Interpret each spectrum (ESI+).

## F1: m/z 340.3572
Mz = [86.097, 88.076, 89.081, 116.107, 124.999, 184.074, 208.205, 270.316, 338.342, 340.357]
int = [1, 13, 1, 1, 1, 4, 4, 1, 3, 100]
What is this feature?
Unassigned. It comes off at 10.0 min.

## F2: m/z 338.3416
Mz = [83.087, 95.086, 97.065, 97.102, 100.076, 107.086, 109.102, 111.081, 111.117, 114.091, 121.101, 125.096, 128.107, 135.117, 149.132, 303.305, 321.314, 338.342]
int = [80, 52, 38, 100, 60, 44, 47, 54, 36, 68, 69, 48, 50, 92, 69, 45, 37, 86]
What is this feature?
The ion is C22H44NO+. Class: Fatty Acyls. Confidence 1.00. It comes off at 9.7 min.
Peaks: m/z 83.087 C6H11+ | m/z 95.086 C7H11+ | m/z 97.065 C6H9O+ | m/z 97.102 C7H13+ | m/z 100.076 C5H10NO+ | m/z 107.086 C8H11+ | m/z 109.102 C8H13+ | m/z 111.081 C7H11O+ | m/z 111.117 C8H15+ | m/z 114.091 C6H12NO+ | m/z 121.101 C9H13+ | m/z 125.096 C8H13O+ | m/z 128.107 C7H14NO+ | m/z 135.117 C10H15+ | m/z 149.132 C11H17+ | m/z 303.305 C22H39+ loss of H2O + NH3 | m/z 321.314 C22H41O+ loss of NH3 | m/z 338.342 C22H44NO+ (precursor)

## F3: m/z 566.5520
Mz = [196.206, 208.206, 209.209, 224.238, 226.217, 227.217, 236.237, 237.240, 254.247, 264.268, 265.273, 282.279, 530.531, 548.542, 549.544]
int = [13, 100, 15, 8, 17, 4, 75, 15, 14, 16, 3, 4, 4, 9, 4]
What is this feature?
C36H72NO3+; most likely C36H71NO3 as [M+H]+. No structure assigned. Class: Sphingolipids. Confidence 0.99. It comes off at 12.1 min.
Peaks: m/z 196.206 C13H26N+ | m/z 208.206 C14H26N+ | m/z 224.238 C15H30N+ | m/z 226.217 C14H28NO+ | m/z 236.237 C16H30N+ | m/z 254.247 C16H32NO+ | m/z 264.268 C18H34N+ | m/z 282.279 C18H36NO+ | m/z 548.542 C36H70NO2+ loss of H2O

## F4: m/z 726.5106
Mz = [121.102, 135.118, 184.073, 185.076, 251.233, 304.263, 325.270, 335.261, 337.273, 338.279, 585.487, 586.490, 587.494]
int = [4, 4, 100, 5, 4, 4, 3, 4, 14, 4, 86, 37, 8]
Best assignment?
The ion is C40H73NO8P+. Class: Glycerophospholipids. Confidence 0.99. It comes off at 10.4 min.
Peaks: m/z 184.073 C5H15NO4P+ | m/z 304.263 C20H34NO+ | m/z 337.273 C21H37O3+ | m/z 585.487 C38H65O4+

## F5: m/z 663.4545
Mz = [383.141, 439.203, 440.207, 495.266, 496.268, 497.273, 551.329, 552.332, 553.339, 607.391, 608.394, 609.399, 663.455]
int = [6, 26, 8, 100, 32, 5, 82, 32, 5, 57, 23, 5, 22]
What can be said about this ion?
Neutral formula C42H63O4P ([M+H]+); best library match Tris(2,4-di-tert-butylphenyl)phosphate, SMILES c1cc(C(C)(C)C)cc(C(C)(C)C)c1OP(=O)(Oc1ccc(C(C)(C)C)cc1C(C)(C)C)Oc1ccc(C(C)(C)C)cc1C(C)(C)C. Stereochemistry is not determined. It comes off at 11.8 min.
Peaks: m/z 383.141 C22H24O4P+ | m/z 439.203 C26H32O4P+ | m/z 495.266 C30H40O4P+ | m/z 551.329 C34H48O4P+ | m/z 607.391 C38H56O4P+ loss of C4H8 | m/z 663.455 C42H64O4P+ (precursor)

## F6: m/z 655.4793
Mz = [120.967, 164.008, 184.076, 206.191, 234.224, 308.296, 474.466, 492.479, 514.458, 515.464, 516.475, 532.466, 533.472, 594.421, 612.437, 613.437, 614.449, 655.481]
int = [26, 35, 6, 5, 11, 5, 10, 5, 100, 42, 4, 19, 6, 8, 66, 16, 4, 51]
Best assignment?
The ion is C34H69N2NaO6P+. Class: Organic phosphoric acids and derivatives. Confidence 0.93. It comes off at 9.5 min.
Peaks: m/z 164.008 C2H8NNaO4P+ | m/z 184.076 C12H10NO+ | m/z 206.191 C14H24N+ | m/z 308.296 C20H38NO+ | m/z 514.458 C32H61NNaO2+ | m/z 516.475 C32H63NNaO2+ | m/z 612.437 C32H64NNaO6P+ loss of C2H5N | m/z 655.481 C34H69N2NaO6P+ (precursor)

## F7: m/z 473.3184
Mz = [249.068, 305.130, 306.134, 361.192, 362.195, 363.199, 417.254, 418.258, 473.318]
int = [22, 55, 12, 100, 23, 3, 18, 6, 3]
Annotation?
C29H46O3P+; most likely C29H45O3P as [M+H]+. No structure assigned. Class: Benzene and substituted derivatives. Confidence 0.94. It comes off at 9.8 min.
Candidates for C29H45O3P [M+H]+, with the chance of each: CC(C)(C)c1ccc(OP(C)(=O)Oc2ccc(C(C)(C)C)cc2C(C)(C)C)c(C(C)(C)C)c1 0.25 | bis(2,4-ditert-butylphenyl) methyl phosphite, COP(Oc1ccc(C(C)(C)C)cc1C(C)(C)C)Oc1ccc(C(C)(C)C)cc1C(C)(C)C 0.14 | Cc1cc(C(C)(C)C)c(OP(O)Oc2ccc(C(C)(C)C)cc2C(C)(C)C)c(C(C)(C)C)c1 0.11 | something else 0.50
Peaks: m/z 249.068 C13H14O3P+ | m/z 305.130 C17H22O3P+ | m/z 361.192 C21H30O3P+ | m/z 417.254 C25H38O3P+ loss of C4H8 | m/z 473.318 C29H46O3P+ (precursor)

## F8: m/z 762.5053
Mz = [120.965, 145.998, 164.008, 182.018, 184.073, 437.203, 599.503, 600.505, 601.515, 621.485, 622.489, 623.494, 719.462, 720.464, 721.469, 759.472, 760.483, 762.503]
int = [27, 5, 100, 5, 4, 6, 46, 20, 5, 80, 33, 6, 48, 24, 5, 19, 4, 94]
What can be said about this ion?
C41H74NNaO8P+; most likely C41H74NO8P as [M+Na]+. No structure assigned. Class: Glycerophospholipids. Confidence 0.94. It comes off at 13.1 min.
Peaks: m/z 145.998 C2H6NNaO3P+ | m/z 164.008 C2H8NNaO4P+ | m/z 601.515 C37H70NaO4+ | m/z 621.485 C39H66NaO4+ | m/z 719.462 C39H69NaO8P+ loss of C2H5N | m/z 762.503 C41H74NNaO8P+ (precursor)

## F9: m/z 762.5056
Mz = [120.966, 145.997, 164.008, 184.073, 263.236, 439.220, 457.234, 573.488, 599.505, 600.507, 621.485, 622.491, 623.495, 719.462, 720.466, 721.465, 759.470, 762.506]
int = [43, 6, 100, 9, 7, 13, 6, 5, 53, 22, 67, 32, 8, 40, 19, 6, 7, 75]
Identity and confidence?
The ion is C41H74NNaO8P+. Class: Glycerophospholipids. Confidence 0.95. It comes off at 10.9 min.
Peaks: m/z 164.008 C2H8NNaO4P+ | m/z 263.236 C16H32NaO+ | m/z 599.505 C39H67O4+ | m/z 621.485 C39H66NaO4+ | m/z 719.462 C39H69NaO8P+ loss of C2H5N | m/z 762.506 C41H74NNaO8P+ (precursor)

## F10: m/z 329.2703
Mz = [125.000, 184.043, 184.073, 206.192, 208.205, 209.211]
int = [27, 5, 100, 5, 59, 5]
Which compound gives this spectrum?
Unassigned. It comes off at 9.9 min.

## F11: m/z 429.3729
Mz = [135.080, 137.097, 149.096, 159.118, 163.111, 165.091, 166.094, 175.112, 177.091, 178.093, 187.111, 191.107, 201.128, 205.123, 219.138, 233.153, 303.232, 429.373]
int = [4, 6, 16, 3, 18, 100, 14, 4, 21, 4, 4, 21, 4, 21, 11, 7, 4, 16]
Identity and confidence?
The ion is C29H49O2+. Class: Prenol lipids. Confidence 0.96. It comes off at 10.7 min.
Peaks: m/z 135.080 C9H11O+ | m/z 137.097 C9H13O+ | m/z 149.096 C10H13O+ | m/z 163.111 C11H15O+ | m/z 165.091 C10H13O2+ | m/z 175.112 C12H15O+ | m/z 177.091 C11H13O2+ | m/z 191.107 C12H15O2+ | m/z 201.128 C14H17O+ | m/z 205.123 C13H17O2+ | m/z 219.138 C14H19O2+ | m/z 233.153 C15H21O2+ | m/z 429.373 C29H49O2+ (precursor)

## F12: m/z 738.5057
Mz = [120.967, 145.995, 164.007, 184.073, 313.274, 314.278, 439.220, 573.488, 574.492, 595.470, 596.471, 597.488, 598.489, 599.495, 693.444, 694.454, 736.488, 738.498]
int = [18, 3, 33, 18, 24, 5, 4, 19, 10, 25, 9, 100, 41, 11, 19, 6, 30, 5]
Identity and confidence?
The ion is C41H73NO8P+. Class: Glycerophospholipids. Confidence 0.96. It comes off at 10.6 min.
Peaks: m/z 184.073 C5H15NO4P+ | m/z 313.274 C19H37O3+ | m/z 573.488 C37H65O4+ | m/z 597.488 C39H65O4+

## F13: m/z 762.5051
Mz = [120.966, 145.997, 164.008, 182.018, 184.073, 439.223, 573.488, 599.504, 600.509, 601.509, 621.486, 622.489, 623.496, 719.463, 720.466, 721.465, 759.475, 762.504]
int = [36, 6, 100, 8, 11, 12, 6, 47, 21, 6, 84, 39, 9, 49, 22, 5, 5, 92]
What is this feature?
The ion is C41H74NNaO8P+. Class: Glycerophospholipids. Confidence 0.95. It comes off at 10.9 min.
Peaks: m/z 164.008 C2H8NNaO4P+ | m/z 439.223 C21H37NaO6P+ | m/z 599.504 C39H67O4+ | m/z 719.463 C39H69NaO8P+ loss of C2H5N | m/z 762.504 C41H74NNaO8P+ (precursor)

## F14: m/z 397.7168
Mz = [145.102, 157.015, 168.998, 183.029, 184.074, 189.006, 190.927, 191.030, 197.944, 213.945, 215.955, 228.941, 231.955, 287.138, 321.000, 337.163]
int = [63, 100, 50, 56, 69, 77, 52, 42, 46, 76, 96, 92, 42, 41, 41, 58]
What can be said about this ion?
Not annotated. It comes off at 10.1 min.

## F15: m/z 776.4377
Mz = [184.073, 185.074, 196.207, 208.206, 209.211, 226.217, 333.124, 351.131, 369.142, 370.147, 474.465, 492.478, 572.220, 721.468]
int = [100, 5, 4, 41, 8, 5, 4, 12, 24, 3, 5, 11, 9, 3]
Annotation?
Unassigned. It comes off at 8.8 min.

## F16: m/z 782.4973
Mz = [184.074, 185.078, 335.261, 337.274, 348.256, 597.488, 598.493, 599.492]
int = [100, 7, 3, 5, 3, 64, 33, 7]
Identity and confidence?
Level 3: PS 36:5 | C42H72NO10P | [M+H]+. It comes off at 10.3 min.
Peaks: m/z 337.274 C21H37O3+

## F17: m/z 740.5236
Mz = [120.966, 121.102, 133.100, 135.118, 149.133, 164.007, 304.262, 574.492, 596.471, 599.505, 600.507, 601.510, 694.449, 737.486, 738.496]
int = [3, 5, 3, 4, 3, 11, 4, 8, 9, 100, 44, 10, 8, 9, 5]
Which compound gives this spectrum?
phosphatidylethanolamine; PE 36:4; C41H74NO8P; [M+H]+. It comes off at 13.1 min.
Peaks: m/z 121.102 C9H13+ | m/z 135.118 C10H15+ | m/z 599.505 C39H67O4+

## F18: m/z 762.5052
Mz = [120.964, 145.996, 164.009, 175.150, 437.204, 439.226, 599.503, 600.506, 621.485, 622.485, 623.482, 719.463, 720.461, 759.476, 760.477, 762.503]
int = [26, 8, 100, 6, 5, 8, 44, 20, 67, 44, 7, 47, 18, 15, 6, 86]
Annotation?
C41H74NNaO8P+; most likely C41H74NO8P as [M+Na]+. No structure assigned. Class: Glycerophospholipids. Confidence 0.94. It comes off at 13.0 min.
Peaks: m/z 164.009 C2H8NNaO4P+ | m/z 439.226 C23H36O6P+ | m/z 621.485 C39H66NaO4+ | m/z 622.485 C40H64NO4+ | m/z 623.482 C37H68O5P+ | m/z 719.463 C39H69NaO8P+ loss of C2H5N | m/z 720.461 C38H68NNaO8P+ loss of C3H6 | m/z 762.503 C41H74NNaO8P+ (precursor)

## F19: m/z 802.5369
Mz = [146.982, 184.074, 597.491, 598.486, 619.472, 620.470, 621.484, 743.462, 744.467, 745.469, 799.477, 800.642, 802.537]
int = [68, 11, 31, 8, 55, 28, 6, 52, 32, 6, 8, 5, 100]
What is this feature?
Lipid PC 36:5 (C44H78NO8P, [M+Na]+); chains and positions are not fixed. Confidence 0.97. It comes off at 11.3 min.
Peaks: m/z 146.982 C2H5NaO4P+ | m/z 743.462 C41H69NaO8P+ loss of C3H9N | m/z 802.537 C44H78NNaO8P+ (precursor)

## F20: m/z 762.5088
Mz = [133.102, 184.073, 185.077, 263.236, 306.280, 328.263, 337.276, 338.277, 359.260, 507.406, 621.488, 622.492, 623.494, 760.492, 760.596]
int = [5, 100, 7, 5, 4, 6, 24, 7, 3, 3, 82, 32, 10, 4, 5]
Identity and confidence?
The ion is C43H73NO8P+. Class: Glycerophospholipids. Confidence 0.98. It comes off at 10.1 min.
Peaks: m/z 133.102 C10H13+ | m/z 184.073 C5H15NO4P+ | m/z 328.263 C22H34NO+ | m/z 621.488 C41H65O4+

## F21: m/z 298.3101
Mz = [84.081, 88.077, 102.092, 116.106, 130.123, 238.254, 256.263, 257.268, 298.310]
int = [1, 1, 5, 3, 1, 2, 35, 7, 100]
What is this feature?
C19H40NO+; most likely C19H39NO as [M+H]+. No structure assigned. Confidence 0.86. It comes off at 9.3 min.
Peaks: m/z 102.092 C5H12NO+ | m/z 116.106 C6H14NO+ | m/z 130.123 C7H16NO+ | m/z 238.254 C16H32N+ loss of C3H8O | m/z 256.263 C16H34NO+ loss of C3H6 | m/z 298.310 C19H40NO+ (precursor)

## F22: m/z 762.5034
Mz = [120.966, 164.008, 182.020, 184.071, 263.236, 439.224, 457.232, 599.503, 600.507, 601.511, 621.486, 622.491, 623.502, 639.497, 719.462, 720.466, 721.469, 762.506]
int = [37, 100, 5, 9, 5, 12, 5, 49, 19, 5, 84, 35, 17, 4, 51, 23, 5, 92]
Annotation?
The ion is C41H74NNaO8P+. Class: Glycerophospholipids. Confidence 0.95. It comes off at 10.8 min.
Peaks: m/z 164.008 C2H8NNaO4P+ | m/z 263.236 C18H31O+ | m/z 457.232 C21H39NaO7P+ | m/z 621.486 C39H66NaO4+ | m/z 719.462 C39H69NaO8P+ loss of C2H5N | m/z 762.506 C41H74NNaO8P+ (precursor)

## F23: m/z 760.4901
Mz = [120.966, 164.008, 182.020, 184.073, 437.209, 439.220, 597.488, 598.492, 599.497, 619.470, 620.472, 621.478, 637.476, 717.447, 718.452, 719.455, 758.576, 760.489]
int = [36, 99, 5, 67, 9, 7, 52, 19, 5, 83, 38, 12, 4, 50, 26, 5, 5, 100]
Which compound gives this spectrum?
The ion is C41H72NNaO8P+. Confidence 0.98. It comes off at 10.1 min.
Peaks: m/z 164.008 C2H8NNaO4P+ | m/z 182.020 C2H10NNaO5P+ | m/z 437.209 C23H34O6P+ | m/z 619.470 C39H64NaO4+ | m/z 717.447 C39H67NaO8P+ loss of C2H5N | m/z 718.452 C39H68NaO8P+• | m/z 760.489 C41H72NNaO8P+ (precursor)

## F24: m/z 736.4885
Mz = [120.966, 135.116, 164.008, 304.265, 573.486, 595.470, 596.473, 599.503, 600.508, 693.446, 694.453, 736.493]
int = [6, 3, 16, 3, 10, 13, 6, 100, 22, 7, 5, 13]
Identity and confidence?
C39H72NNaO8P+; most likely C39H72NO8P as [M+Na]+. No structure assigned. Confidence 0.97. It comes off at 11.4 min.
Peaks: m/z 164.008 C2H8NNaO4P+ | m/z 599.503 C37H68NaO4+ | m/z 693.446 C37H67NaO8P+ loss of C2H5N | m/z 736.493 C39H72NNaO8P+ (precursor)

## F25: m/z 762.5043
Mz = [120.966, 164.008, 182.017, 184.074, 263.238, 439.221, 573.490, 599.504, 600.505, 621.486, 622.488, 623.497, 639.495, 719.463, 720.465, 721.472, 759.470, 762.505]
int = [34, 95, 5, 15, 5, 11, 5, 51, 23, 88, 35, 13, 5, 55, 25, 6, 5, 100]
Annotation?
The ion is C41H74NNaO8P+. Class: Glycerophospholipids. Confidence 0.95. It comes off at 10.9 min.
Peaks: m/z 164.008 C2H8NNaO4P+ | m/z 263.238 C18H31O+ | m/z 439.221 C21H37NaO6P+ | m/z 621.486 C39H66NaO4+ | m/z 719.463 C39H69NaO8P+ loss of C2H5N | m/z 762.505 C41H74NNaO8P+ (precursor)

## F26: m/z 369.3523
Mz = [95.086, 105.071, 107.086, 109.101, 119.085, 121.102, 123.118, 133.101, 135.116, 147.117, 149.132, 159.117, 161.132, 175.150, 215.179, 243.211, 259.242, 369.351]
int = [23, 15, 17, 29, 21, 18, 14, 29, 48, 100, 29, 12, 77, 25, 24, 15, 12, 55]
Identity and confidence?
The ion is C27H45+. Class: Steroids and steroid derivatives. Confidence 1.00. It comes off at 11.0 min.
Peaks: m/z 95.086 C7H11+ | m/z 107.086 C8H11+ | m/z 109.101 C8H13+ | m/z 119.085 C9H11+ | m/z 121.102 C9H13+ | m/z 123.118 C9H15+ | m/z 133.101 C10H13+ | m/z 135.116 C10H15+ | m/z 147.117 C11H15+ | m/z 149.132 C11H17+ | m/z 159.117 C12H15+ | m/z 161.132 C12H17+ | m/z 215.179 C16H23+ | m/z 243.211 C18H27+ | m/z 259.242 C19H31+ | m/z 369.351 C27H45+ (precursor)

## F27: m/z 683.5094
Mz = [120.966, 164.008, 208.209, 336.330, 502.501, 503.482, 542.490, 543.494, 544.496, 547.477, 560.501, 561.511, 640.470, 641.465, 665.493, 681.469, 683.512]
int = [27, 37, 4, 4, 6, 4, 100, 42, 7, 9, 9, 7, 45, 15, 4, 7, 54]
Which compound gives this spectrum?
C36H73N2NaO6P+; most likely C36H73N2O6P as [M+Na]+. No structure assigned. Confidence 0.94. It comes off at 10.7 min.
Peaks: m/z 164.008 C2H8NNaO4P+ | m/z 542.490 C34H65NNaO2+ | m/z 560.501 C34H67NNaO3+ | m/z 640.470 C34H68NNaO6P+ loss of C2H5N | m/z 641.465 C33H67N2NaO6P+ loss of C3H6 | m/z 683.512 C36H73N2NaO6P+ (precursor)

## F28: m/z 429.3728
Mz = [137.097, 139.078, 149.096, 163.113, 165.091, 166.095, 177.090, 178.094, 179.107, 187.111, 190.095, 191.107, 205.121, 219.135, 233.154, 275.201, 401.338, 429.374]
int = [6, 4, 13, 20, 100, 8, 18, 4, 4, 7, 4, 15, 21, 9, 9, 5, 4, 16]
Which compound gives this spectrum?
The ion is C29H49O2+. Class: Prenol lipids. Confidence 0.98. It comes off at 10.6 min.
Candidates for C29H48O2 [M+H]+, with the chance of each: Cc1c(C)c2c(c(C)c1O)CCC(C)(C=CCC(C)CCCC(C)CCCC(C)C)O2 0.26 | something else 0.74
Peaks: m/z 137.097 C9H13O+ | m/z 149.096 C10H13O+ | m/z 163.113 C11H15O+ | m/z 165.091 C10H13O2+ | m/z 187.111 C13H15O+ | m/z 191.107 C12H15O2+ | m/z 233.154 C15H21O2+ | m/z 275.201 C18H27O2+ | m/z 429.374 C29H49O2+ (precursor)

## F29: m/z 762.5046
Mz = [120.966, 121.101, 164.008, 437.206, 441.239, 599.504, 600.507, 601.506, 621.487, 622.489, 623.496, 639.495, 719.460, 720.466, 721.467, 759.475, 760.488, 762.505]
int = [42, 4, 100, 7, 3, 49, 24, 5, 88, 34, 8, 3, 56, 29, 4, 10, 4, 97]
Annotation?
C41H74NNaO8P+; most likely C41H74NO8P as [M+Na]+. No structure assigned. Class: Glycerophospholipids. Confidence 0.94. It comes off at 11.4 min.
Peaks: m/z 121.101 C9H13+ | m/z 164.008 C2H8NNaO4P+ | m/z 437.206 C21H35NaO6P+ | m/z 719.460 C39H69NaO8P+ loss of C2H5N | m/z 762.505 C41H74NNaO8P+ (precursor)

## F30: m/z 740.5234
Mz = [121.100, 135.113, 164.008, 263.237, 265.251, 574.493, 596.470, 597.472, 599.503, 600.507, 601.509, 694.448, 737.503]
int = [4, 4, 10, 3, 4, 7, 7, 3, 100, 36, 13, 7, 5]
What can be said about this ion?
Level 3: PE 36:4 | C41H74NO8P | [M+H]+. It comes off at 11.9 min.
Peaks: m/z 596.470 C38H62NO4+ | m/z 599.503 C39H67O4+

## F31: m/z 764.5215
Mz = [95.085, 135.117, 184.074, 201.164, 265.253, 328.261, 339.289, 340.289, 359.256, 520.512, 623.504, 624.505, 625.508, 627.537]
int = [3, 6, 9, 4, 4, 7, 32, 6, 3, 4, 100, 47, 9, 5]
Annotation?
The ion is C43H75NO8P+. Class: Glycerophospholipids. Confidence 0.99. It comes off at 10.7 min.
Peaks: m/z 135.117 C10H15+ | m/z 184.074 C5H15NO4P+ | m/z 265.253 C18H33O+ | m/z 339.289 C21H39O3+ | m/z 623.504 C41H67O4+ | m/z 627.537 C41H71O4+

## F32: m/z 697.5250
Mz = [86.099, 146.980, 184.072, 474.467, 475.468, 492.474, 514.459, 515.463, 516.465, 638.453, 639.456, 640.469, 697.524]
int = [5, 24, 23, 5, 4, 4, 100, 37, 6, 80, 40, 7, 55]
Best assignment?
Lipid SM 32:1;O2 (C37H75N2O6P, [M+Na]+); chains and positions are not fixed. Confidence 0.95. It comes off at 9.9 min.
Peaks: m/z 514.459 C32H61NNaO2+ | m/z 638.453 C34H66NNaO6P+ loss of C3H9N | m/z 640.469 C34H68NNaO6P+ loss of C3H7N | m/z 697.524 C37H75N2NaO6P+ (precursor)

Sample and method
Source given for the study: food metagenome
Instrument: maXis
Study design: Untargeted LC-MS/MS foodomics survey of many different foods (plants, meats, fish, teas, nuts) extracted with ethanol. Each sample is a different food item, so the design is a catalogue of food types rather than an intervention.
Preparation in this study: Global FoodOmics ethanol extraction; C18 reversed-phase UHPLC; Bruker maXis Impact QTOF, positive polarity data-dependent LC-MS/MS.
Food type: Worm
Material: wax worm (center piece)
Setting: food
Extract: ethanol
Method: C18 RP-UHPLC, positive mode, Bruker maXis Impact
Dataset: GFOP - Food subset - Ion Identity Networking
Tags: GFOP, Food, FoodOmics, untargeted metabolomics
Repository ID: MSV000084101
